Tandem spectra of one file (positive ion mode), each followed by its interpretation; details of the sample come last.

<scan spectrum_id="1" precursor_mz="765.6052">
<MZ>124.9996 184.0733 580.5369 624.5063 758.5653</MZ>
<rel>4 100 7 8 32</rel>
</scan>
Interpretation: No annotation. Retention time: 6.4 min.

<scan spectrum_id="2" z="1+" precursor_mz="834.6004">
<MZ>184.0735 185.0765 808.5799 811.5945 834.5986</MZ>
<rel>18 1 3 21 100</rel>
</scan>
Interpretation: Lipid: PC 40:6 (C48H84NO8P, [M+H]+). Retention time: 6.5 min.
Peak assignments: 184.0735: C5H15NO4P+ | 808.5799: C46H83NO8P+ loss of C2H2 | 834.5986: C48H85NO8P+ precursor

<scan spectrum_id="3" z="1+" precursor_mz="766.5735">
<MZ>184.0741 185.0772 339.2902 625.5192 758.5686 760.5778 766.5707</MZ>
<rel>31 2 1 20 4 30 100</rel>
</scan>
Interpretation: [M+H]+ of PC O-36:5, C44H80NO7P (rule-based lipid annotation). Sum composition; the individual chains are not resolved. Retention time: 6.6 min.
Peak assignments: 184.0741: C5H15NO4P+ | 339.2902: C21H39O3+ | 766.5707: C44H81NO7P+ precursor

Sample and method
Organism or sample type: Homo sapiens
Material: plasma
Project: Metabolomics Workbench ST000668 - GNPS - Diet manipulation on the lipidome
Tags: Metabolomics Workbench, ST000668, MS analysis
